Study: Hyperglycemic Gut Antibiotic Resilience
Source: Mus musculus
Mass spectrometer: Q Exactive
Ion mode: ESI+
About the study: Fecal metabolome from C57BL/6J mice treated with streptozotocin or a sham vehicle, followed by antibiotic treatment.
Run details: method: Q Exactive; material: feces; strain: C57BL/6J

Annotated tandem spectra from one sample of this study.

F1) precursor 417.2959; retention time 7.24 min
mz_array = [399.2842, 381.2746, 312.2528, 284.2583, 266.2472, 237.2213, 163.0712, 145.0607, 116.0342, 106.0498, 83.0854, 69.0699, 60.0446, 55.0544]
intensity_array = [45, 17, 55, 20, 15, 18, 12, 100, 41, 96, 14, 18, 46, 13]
ann = ["C21H39N2O5+ (loss of H2O)", "C21H37N2O4+ (loss of 2 H2O)", "", "", "", "C16H29O+", "C5H11N2O4+", "C5H9N2O3+", "", "C3H8NO3+", "C6H11+", "C5H9+", "C2H6NO+", "C4H7+"]
-> Level 3: related to the [M+H]+ ion of 3-hydroxyhexadecanoyl serine, CCCCCCCCCCCCCC(O)CC(=O)NC(CO)C(=O)O, with +C2H3NO (+57.0215 Da). So [M+H]+ of C21H40N2O6. The formula is firmer than the structure.

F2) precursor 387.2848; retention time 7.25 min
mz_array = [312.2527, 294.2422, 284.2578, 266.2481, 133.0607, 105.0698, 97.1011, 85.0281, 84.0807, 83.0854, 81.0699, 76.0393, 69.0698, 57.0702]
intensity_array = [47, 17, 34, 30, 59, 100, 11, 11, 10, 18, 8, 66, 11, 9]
ann = ["C18H34NO3+ (loss of C2H5NO2)", "C18H32NO2+ (loss of C2H7NO3)", "C17H34NO2+", "C17H32NO+", "C4H9N2O3+", "C8H9+", "C7H13+", "C4H5O2+", "C5H10N+", "C6H11+", "C6H9+", "C2H6NO2+", "C5H9+", "C4H9+"]
-> C20H39N2O5+; most likely C20H38N2O5 as [M+H]+. No structure assigned. Likely class: Carboxylic acids and derivatives. (p = 0.98).
Possible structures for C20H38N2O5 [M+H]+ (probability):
- CCCCCCCCCCCCCC(O)CC(=O)NCC(=O)NCC(=O)O (in silico), p=0.15
- other, p=0.85

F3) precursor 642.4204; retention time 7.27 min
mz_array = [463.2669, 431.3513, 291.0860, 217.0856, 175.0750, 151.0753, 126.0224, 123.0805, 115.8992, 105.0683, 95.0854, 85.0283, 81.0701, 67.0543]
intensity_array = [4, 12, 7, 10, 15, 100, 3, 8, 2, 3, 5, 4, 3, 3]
ann = ["", "C28H47O3+", "C15H15O6+", "C13H13O3+", "C11H11O2+", "C9H11O2+", "", "C8H11O+", "", "", "C7H11+", "C4H5O2+", "", ""]
-> C34H60NO10+; most likely C34H56O10 as [M+NH4]+. No structure assigned. Likely class: Prenol lipids. (p = 0.93)

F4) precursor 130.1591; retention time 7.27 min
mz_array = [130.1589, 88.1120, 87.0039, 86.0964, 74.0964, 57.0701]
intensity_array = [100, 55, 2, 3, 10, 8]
ann = ["C8H20N+ (precursor)", "C5H14N+ (loss of C3H6)", "", "C5H12N+ (loss of C3H8)", "C4H12N+ (loss of C4H8)", "C4H9+ (loss of C4H11N)"]
-> The ion is C8H20N+. Likely class: Organonitrogen compounds. Possibly formed in the source. (p = 1.00)

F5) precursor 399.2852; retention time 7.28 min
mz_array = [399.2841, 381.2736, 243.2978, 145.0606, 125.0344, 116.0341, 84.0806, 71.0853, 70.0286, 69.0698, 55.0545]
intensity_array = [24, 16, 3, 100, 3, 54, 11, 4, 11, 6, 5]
ann = ["C21H39N2O5+ (precursor)", "C21H37N2O4+ (loss of H2O)", "", "C5H9N2O3+", "", "C4H6NO3+", "C5H10N+", "", "C3H4NO+", "C5H9+", "C4H7+"]
-> The ion is C21H39N2O5+. Likely class: Carboxylic acids and derivatives. (p = 0.92)

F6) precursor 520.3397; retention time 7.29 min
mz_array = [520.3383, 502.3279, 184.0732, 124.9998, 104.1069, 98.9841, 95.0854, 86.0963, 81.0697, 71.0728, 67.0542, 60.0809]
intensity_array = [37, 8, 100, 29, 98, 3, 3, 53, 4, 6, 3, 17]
ann = ["C26H51NO7P+ (precursor)", "C26H49NO6P+ (loss of H2O)", "C5H15NO4P+", "C2H6O4P+", "C5H14NO+", "", "", "C5H12N+", "", "", "", "C3H10N+"]
-> Level 3: LPC 18:2 | C26H50NO7P | [M+H]+.

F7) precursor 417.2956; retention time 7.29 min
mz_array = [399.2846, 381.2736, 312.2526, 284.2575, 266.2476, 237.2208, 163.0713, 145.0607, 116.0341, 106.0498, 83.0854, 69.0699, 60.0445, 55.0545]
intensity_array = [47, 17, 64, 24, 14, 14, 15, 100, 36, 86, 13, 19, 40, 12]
ann = ["C21H39N2O5+ (loss of H2O)", "C21H37N2O4+ (loss of 2 H2O)", "C18H34NO3+", "C17H34NO2+", "C17H32NO+", "C16H29O+", "C5H11N2O4+", "C5H9N2O3+", "C4H6NO3+", "C3H8NO3+", "C6H11+", "C5H9+", "C2H6NO+", "C4H7+"]
-> C21H41N2O6+; most likely C21H40N2O6 as [M+H]+. No structure assigned. Likely class: Carboxylic acids and derivatives. (p = 0.98).
Possible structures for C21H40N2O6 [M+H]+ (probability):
- CCCCCCCCCCCCCC(O)CC(=O)NCC(=O)NC(CO)C(=O)O (in silico), p=0.15
- CC(C)CCCCCCCCCCC(O)CC(=O)NCC(=O)NC(CO)C(=O)O (in silico), p=0.06
- other, p=0.79

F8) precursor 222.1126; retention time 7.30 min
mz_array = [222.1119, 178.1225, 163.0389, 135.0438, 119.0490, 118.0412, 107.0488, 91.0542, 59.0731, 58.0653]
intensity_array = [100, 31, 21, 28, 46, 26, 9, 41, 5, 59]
ann = ["C12H16NO3+ (precursor)", "C11H16NO+ (loss of CO2)", "C9H7O3+ (loss of C3H9N)", "C8H7O2+ (loss of C4H9NO)", "C8H7O+", "C8H6O+•", "C7H7O+", "C7H7+", "", "C3H8N+"]
-> The ion is C12H16NO3+. (p = 1.00)

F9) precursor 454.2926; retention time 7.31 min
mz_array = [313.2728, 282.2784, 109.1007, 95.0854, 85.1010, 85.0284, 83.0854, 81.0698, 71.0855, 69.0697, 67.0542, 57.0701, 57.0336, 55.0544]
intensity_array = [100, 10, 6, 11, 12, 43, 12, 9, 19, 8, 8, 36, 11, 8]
ann = ["C19H37O3+", "C18H36NO+", "C8H13+", "C7H11+", "C6H13+", "C4H5O2+", "C6H11+", "C6H9+", "C5H11+", "C5H9+", "C5H7+", "C4H9+", "C3H5O+", "C4H7+"]
-> [M+H]+ of LPE 16:0, C21H44NO7P (rule-based lipid annotation).

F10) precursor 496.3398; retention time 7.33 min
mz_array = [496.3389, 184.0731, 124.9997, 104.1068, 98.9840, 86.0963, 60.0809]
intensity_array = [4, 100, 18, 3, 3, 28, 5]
ann = ["C24H51NO7P+ (precursor)", "C5H15NO4P+", "C2H6O4P+", "", "", "C5H12N+", "C3H10N+"]
-> Lipid: LPC 16:0 (C24H50NO7P, [M+H]+).

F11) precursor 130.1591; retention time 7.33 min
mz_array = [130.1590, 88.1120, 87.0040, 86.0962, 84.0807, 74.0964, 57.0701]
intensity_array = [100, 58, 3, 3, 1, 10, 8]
ann = ["C8H20N+ (precursor)", "C5H14N+ (loss of C3H6)", "", "C5H12N+ (loss of C3H8)", "", "C4H12N+ (loss of C4H8)", "C4H9+ (loss of C4H11N)"]
-> The ion is C8H20N+. Likely class: Organonitrogen compounds. Possibly formed in the source. (p = 1.00)

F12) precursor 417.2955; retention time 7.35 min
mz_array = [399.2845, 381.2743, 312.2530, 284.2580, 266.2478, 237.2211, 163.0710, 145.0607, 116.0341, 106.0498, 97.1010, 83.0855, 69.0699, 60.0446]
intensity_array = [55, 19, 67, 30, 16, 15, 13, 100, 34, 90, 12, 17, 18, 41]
ann = ["C21H39N2O5+ (loss of H2O)", "C21H37N2O4+ (loss of 2 H2O)", "C18H34NO3+", "C17H34NO2+", "C17H32NO+", "C16H29O+", "C5H11N2O4+", "C5H9N2O3+", "C4H6NO3+", "C3H8NO3+", "C7H13+", "C6H11+", "C5H9+", "C2H6NO+"]
-> C21H41N2O6+; most likely C21H40N2O6 as [M+H]+. No structure assigned. Likely class: Carboxylic acids and derivatives. (p = 0.98).
Possible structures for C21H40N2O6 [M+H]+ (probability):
- CCCCCCCCCCCCCC(O)CC(=O)NCC(=O)NC(CO)C(=O)O (in silico), p=0.15
- CC(C)CCCCCCCCCCC(O)CC(=O)NCC(=O)NC(CO)C(=O)O (in silico), p=0.06
- other, p=0.79
